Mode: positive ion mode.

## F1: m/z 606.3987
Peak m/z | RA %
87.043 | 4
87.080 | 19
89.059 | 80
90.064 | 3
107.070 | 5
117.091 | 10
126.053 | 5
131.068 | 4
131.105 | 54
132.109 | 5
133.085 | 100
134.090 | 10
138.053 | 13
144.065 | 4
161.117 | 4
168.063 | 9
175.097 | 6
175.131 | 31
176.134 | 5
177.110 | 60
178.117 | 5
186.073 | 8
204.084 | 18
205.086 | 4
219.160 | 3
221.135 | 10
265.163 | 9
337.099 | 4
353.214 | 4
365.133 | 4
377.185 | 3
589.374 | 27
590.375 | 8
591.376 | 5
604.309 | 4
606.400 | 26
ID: C27H60NO13+; most likely C27H56O13 as [M+NH4]+. No structure assigned. Likely class: Organooxygen compounds. RT 4.1 min.
Fragment ions: 87.080 C5H11O+; 89.059 C4H9O2+; 107.070 C4H11O3+; 117.091 C6H13O2+; 131.105 C7H15O2+; 133.085 C6H13O3+; 175.097 C8H15O4+; 177.110 C8H17O4+; 265.163 C12H25O6+; 337.099 C9H21O13+; 589.374 C27H57O13+; 606.400 precursor
Chance of each structure for C27H56O13 [M+NH4]+: CCCOCCOCCOCCOCCOCCOCCOCCOCCOCCOCCOCCOCCO, p=0.28; CC(C)OCCOCCOCCOCCOCCOCCOCCOCCOCCOCCOCCOCCO, p=0.24; something else, p=0.48

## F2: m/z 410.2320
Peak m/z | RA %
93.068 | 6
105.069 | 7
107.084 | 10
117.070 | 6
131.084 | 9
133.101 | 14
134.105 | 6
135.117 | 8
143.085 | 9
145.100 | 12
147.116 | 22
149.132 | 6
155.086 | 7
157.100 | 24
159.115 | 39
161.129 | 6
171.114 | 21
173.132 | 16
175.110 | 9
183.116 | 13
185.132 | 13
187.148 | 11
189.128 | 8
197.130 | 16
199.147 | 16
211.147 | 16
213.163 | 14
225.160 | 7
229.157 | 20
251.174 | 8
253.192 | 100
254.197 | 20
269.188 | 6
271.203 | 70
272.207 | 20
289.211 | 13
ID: Composition C22H36NO4S+; not identified further. Likely class: Steroids and steroid derivatives. RT 3.3 min.
Fragment ions: 93.068 C7H9+; 105.069 C8H9+; 107.084 C8H11+; 117.070 C9H9+; 131.084 C10H11+; 133.101 C10H13+; 135.117 C10H15+; 143.085 C11H11+; 145.100 C11H13+; 147.116 C11H15+; 149.132 C11H17+; 155.086 C12H11+; 157.100 C12H13+; 159.115 C12H15+; 173.132 C13H17+; 175.110 C12H15O+; 183.116 C14H15+; 185.132 C14H17+; 187.148 C14H19+; 189.128 C13H17O+; 199.147 C15H19+; 211.147 C16H19+; 213.163 C16H21+; 229.157 C16H21O+; 253.192 C19H25+; 269.188 C19H25O+; 271.203 C19H27O+

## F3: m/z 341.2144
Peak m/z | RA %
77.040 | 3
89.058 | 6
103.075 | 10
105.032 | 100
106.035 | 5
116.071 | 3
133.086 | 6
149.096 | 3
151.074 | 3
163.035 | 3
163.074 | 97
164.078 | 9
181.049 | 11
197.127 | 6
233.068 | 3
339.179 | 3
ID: Composition C15H33O8+; not identified further. Another ion of the same compound would help confirm this. RT 3.0 min.
Fragment ions: 89.058 C4H9O2+; 103.075 C5H11O2+; 105.032 C7H5O+; 133.086 C6H13O3+; 163.074 C10H11O2+

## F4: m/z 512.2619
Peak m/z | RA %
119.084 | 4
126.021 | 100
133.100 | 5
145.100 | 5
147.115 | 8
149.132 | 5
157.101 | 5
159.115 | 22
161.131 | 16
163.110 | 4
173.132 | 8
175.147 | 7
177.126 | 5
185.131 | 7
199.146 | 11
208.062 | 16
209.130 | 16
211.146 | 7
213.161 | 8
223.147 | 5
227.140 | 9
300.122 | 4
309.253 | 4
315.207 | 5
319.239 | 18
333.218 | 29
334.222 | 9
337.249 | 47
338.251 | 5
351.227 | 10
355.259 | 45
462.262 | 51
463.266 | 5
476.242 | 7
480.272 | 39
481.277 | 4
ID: Composition C26H42NO7S+; not identified further. Likely class: Steroids and steroid derivatives. RT 4.2 min.
Fragment ions: 126.021 C2H8NO3S+; 133.100 C10H13+; 145.100 C11H13+; 147.115 C11H15+; 149.132 C11H17+; 157.101 C12H13+; 159.115 C12H15+; 161.131 C12H17+; 163.110 C11H15O+; 173.132 C13H17+; 175.147 C13H19+; 177.126 C12H17O+; 185.131 C14H17+; 199.146 C15H19+; 209.130 C16H17+; 211.146 C16H19+; 223.147 C17H19+; 319.239 C24H31+; 333.218 C24H29O+; 337.249 C24H33O+; 355.259 C24H35O2+; 476.242 C26H38NO5S+

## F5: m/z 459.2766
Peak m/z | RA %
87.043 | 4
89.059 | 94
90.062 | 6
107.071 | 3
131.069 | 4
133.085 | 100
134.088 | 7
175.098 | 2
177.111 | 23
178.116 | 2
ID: Composition C20H43O11+; not identified further. RT 3.1 min.
Fragment ions: 89.059 C4H9O2+; 131.069 C6H11O3+; 133.085 C6H13O3+; 177.111 C8H17O4+

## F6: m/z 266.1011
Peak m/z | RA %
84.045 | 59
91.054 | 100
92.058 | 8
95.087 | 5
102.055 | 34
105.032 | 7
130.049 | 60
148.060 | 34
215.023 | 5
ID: [M+H]+, C13H15NO5, O=C(O)CCC(NC(=O)Cc1ccccc1)C(=O)O, N-Phenylacetylglutamic acid [level 2]. RT 2.7 min.
Fragment ions: 84.045 C4H6NO+; 91.054 C7H7+ benzyl/tropylium; 102.055 C4H8NO2+; 130.049 C5H8NO3+; 148.060 C5H10NO4+ (*NC(CCC(=O)O)C(=O)O)

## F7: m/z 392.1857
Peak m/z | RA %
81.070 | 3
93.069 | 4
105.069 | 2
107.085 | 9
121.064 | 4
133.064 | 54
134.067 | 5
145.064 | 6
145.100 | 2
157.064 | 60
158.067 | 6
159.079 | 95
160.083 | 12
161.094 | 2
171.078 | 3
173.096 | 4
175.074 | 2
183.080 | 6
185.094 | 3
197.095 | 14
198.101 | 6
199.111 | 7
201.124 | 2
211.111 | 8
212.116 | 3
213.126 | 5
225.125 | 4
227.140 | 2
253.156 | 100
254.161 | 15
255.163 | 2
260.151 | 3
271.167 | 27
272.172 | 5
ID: Composition C21H30NO4S+; not identified further. RT 3.4 min.
Fragment ions: 93.069 C7H9+; 107.085 C8H11+; 133.064 C9H9O+; 145.064 C10H9O+; 157.064 C11H9O+; 159.079 C11H11O+; 173.096 C12H13O+; 183.080 C13H11O+; 197.095 C14H13O+; 199.111 C14H15O+; 211.111 C15H15O+; 213.126 C15H17O+; 225.125 C16H17O+; 253.156 C18H21O+; 271.167 C18H23O2+

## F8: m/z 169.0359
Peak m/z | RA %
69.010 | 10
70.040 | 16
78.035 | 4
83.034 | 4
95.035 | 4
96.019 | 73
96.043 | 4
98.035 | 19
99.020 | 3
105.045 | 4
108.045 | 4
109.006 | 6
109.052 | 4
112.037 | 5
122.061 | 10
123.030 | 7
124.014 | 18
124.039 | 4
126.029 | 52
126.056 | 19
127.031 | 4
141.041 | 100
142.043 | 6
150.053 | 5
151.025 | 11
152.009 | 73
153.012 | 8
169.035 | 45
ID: [M+H]+ of C5H4N4O3. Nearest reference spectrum Uric acid, O=c1[nH]c(=O)c2[nH]c(=O)[nH]c2[nH]1; the fit is partial, so an isomer is as likely. RT 0.3 min.
Fragment ions: 69.010 C2HN2O+; 96.019 C3H2N3O+; 98.035 C3H4N3O+; 99.020 C3H3N2O2+; 123.030 C4H3N4O+; 124.014 C4H2N3O2+; 126.029 C4H4N3O2+; 141.041 C4H5N4O2+; 151.025 C5H3N4O2+; 169.035 precursor

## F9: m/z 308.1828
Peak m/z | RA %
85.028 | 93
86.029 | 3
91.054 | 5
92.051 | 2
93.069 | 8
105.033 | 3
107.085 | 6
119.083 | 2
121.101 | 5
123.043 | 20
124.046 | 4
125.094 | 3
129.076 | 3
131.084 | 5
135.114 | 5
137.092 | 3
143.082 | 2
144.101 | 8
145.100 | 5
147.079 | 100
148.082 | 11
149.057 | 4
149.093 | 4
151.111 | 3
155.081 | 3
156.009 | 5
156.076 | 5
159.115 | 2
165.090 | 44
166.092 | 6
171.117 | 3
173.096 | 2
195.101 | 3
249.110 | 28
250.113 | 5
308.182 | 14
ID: Composition C17H26NO4+; not identified further. RT 4.0 min.
Fragment ions: 85.028 C4H5O2+; 91.054 C7H7+; 93.069 C7H9+; 107.085 C8H11+; 121.101 C9H13+; 123.043 C7H7O2+; 131.084 C10H11+; 144.101 C7H14NO2+; 145.100 C11H13+; 147.079 C10H11O+; 165.090 C10H13O2+; 249.110 C14H17O4+; 308.182 precursor

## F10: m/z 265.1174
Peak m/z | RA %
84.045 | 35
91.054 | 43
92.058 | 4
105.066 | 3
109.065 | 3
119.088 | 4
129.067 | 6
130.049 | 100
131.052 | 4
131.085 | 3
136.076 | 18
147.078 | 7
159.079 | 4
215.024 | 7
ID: Neutral formula C13H16N2O4 ([M+H]+); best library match Phenylacetylglutamine, SMILES NC(=O)CCC(NC(=O)Cc1ccccc1)C(=O)O. RT 1.9 min.
Fragment ions: 84.045 C4H6NO+; 91.054 C7H7+ benzyl/tropylium; 129.067 C5H9N2O2+; 130.049 C5H8NO3+ (*C(CCC(N)=O)C(=O)O); 136.076 C8H10NO+ (*NC(=O)Cc1ccccc1); 147.078 C5H11N2O3+ (*NC(CCC(N)=O)C(=O)O)

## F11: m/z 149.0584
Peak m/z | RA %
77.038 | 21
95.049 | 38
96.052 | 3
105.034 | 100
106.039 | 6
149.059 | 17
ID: Composition C9H9O2+; not identified further. RT 4.0 min.
Fragment ions: 77.038 C6H5+; 95.049 C6H7O+; 105.034 C7H5O+; 149.059 precursor
Chance of each structure: 2-Hydroxyethyl benzoate, O=C(OCCO)c1ccccc1 as [M+H-H2O]+, p=0.24; Vinyl benzoate, C=COC(=O)c1ccccc1 as [M+H]+, p=0.16; something else, p=0.60

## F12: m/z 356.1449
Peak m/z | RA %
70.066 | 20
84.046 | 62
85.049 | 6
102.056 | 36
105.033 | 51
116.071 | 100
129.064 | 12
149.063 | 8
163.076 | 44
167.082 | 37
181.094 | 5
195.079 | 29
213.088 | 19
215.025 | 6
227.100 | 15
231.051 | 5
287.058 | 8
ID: Composition C15H22N3O7+; not identified further. RT 0.8 min.
Fragment ions: 70.066 C4H8N+; 84.046 C4H6NO+; 102.056 C4H8NO2+; 105.033 C7H5O+; 116.071 C5H10NO2+; 129.064 C5H9N2O2+; 163.076 C10H11O2+; 167.082 C8H11N2O2+; 195.079 C14H11O+; 213.088 C9H13N2O4+; 227.100 C10H15N2O4+; 231.051 C9H11O7+
Chance of each structure: Glu-Glu-Pro, NC(CCC(=O)O)C(=O)NC(CCC(=O)O)C(=O)N1CCCC1C(=O)O as [M+H-H2O]+, p=0.19; O=C(O)CCC(NC(=O)C1CCC(=O)N1)C(=O)N1CCCC1C(=O)O as [M+H]+ (in silico), p=0.15; something else, p=0.66

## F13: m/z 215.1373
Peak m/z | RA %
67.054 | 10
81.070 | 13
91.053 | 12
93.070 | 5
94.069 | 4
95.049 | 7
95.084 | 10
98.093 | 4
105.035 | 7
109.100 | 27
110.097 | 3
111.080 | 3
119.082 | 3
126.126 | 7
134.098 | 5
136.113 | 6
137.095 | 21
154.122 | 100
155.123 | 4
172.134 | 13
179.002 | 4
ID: C10H19N2O3+; most likely C10H18N2O3 as [M+H]+. No structure assigned. RT 2.9 min.
Fragment ions: 67.054 C5H7+; 81.070 C6H9+; 91.053 C7H7+; 93.070 C7H9+; 95.049 C6H7O+; 95.084 C7H11+; 105.035 C7H5O+; 109.100 C8H13+; 126.126 C8H16N+; 134.098 C9H12N+; 136.113 C9H14N+; 137.095 C9H13O+; 154.122 C9H16NO+; 172.134 C9H18NO2+
Chance of each structure for C10H18N2O3 [M+H]+: Dethiobiotin, CC1NC(=O)NC1CCCCCC(=O)O, p=0.37; 2-[1-[(carbamoylamino)methyl]cyclohexyl]acetic acid, NC(=O)NCC1(CC(=O)O)CCCCC1, p=0.04; something else, p=0.59

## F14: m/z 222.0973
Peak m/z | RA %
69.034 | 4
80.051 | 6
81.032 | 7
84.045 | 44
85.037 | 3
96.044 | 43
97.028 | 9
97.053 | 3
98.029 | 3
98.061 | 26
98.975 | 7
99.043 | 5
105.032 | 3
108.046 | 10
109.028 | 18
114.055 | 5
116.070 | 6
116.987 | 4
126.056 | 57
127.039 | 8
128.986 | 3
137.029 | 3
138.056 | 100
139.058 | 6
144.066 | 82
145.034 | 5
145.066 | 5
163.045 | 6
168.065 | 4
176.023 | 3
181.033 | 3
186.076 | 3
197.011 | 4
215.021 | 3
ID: C8H16NO6+; most likely C8H15NO6 as [M+H]+. No structure assigned. RT 0.3 min.
Fragment ions: 80.051 C5H6N+; 81.032 C5H5O+; 84.045 C4H6NO+; 96.044 C5H6NO+; 97.028 C5H5O2+; 98.061 C5H8NO+; 99.043 C5H7O2+; 108.046 C6H6NO+; 109.028 C6H5O2+; 114.055 C5H8NO2+; 116.070 C5H10NO2+; 126.056 C6H8NO2+; 127.039 C6H7O3+; 138.056 C7H8NO2+; 144.066 C6H10NO3+; 168.065 C8H10NO3+
Chance of each structure for C8H15NO6 [M+H]+: N-acetylglucosamine, CC(=O)NC1C(O)OC(CO)C(O)C1O, p=0.37; N-Acetyl-D-Mannosamine, CC(=O)NC(C=O)C(O)C(O)C(O)CO, p=0.11; CC(=O)NC(C(=O)C(O)CO)C(O)CO, p=0.04; something else, p=0.48

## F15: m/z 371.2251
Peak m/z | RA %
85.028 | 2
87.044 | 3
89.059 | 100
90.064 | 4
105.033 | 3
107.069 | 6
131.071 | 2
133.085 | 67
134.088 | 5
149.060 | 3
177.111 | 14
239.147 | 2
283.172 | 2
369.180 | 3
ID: Composition C16H35O9+; not identified further. Likely class: Organooxygen compounds. RT 2.8 min.
Fragment ions: 89.059 C4H9O2+; 107.069 C4H11O3+; 133.085 C6H13O3+; 177.111 C8H17O4+

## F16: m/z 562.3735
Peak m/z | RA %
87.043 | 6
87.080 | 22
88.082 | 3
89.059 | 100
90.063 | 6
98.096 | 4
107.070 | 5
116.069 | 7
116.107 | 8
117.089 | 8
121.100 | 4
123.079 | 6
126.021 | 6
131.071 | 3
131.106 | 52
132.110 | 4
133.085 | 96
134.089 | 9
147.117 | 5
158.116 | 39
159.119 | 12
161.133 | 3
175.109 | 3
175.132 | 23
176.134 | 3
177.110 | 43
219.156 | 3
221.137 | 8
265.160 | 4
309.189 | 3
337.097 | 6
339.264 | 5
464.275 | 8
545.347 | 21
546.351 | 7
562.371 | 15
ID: Composition C25H56NO12+; not identified further. RT 4.1 min.
Fragment ions: 87.043 C4H7O2+; 87.080 C5H11O+; 89.059 C4H9O2+; 107.070 C4H11O3+; 117.089 C6H13O2+; 123.079 C8H11O+; 131.106 C7H15O2+; 133.085 C6H13O3+; 147.117 C11H15+; 158.116 C8H16NO2+; 175.132 C9H19O3+; 221.137 C10H21O5+; 265.160 C19H21O+; 545.347 C25H53O12+

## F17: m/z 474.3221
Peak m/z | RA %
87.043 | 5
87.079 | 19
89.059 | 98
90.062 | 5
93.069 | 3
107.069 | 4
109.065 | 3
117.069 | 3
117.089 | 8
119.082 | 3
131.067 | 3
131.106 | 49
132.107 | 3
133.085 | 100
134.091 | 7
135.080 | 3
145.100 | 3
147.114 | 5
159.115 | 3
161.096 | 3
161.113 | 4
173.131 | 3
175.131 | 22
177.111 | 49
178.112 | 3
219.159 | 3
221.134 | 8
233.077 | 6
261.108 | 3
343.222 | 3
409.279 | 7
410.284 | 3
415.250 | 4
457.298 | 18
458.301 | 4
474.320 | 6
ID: C21H48NO10+; most likely C21H44O10 as [M+NH4]+. No structure assigned. RT 3.9 min.
Fragment ions: 87.043 C4H7O2+; 87.079 C5H11O+; 89.059 C4H9O2+; 107.069 C4H11O3+; 131.106 C7H15O2+; 133.085 C6H13O3+; 175.131 C9H19O3+; 177.111 C8H17O4+; 221.134 C17H17+; 409.279 C20H41O8+; 415.250 C18H39O10+; 457.298 C21H45O10+
Chance of each structure for C21H44O10 [M+NH4]+: CCCOCCOCCOCCOCCOCCOCCOCCOCCOCCO, p=0.44; CC(C)OCCOCCOCCOCCOCCOCCOCCOCCOCCO, p=0.14; CC(C)C(O)COCCOCCOCCOCCOCCOCCOCCOCCO, p=0.04; something else, p=0.38

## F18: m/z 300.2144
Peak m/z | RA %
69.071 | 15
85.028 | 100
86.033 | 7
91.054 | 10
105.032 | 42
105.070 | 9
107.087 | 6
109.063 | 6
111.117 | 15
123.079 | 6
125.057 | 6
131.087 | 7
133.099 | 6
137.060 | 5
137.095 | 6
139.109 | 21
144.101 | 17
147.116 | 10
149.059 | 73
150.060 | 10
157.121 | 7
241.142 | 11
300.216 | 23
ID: Level 3: CAR 9:1 | C16H29NO4 | [M+H]+. RT 4.1 min.
Fragment ions: 69.071 C5H9+; 85.028 C4H5O2+; 91.054 C7H7+; 105.032 C7H5O+; 105.070 C8H9+; 107.087 C8H11+; 109.063 C7H9O+; 111.117 C8H15+; 123.079 C8H11O+; 131.087 C10H11+; 137.060 C8H9O2+; 137.095 C9H13O+; 144.101 C7H14NO2+; 147.116 C11H15+; 149.059 C9H9O2+; 157.121 C9H17O2+; 241.142 C13H21O4+; 300.216 precursor

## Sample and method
Organism or sample type: Homo sapiens
Mass spectrometer: maXis
Preparation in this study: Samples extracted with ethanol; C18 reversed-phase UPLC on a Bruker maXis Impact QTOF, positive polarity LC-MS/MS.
Material: feces
Method: C18 RP-UPLC maXis Impact positive mode
Clinical group: healthy late preterm infant
Keywords: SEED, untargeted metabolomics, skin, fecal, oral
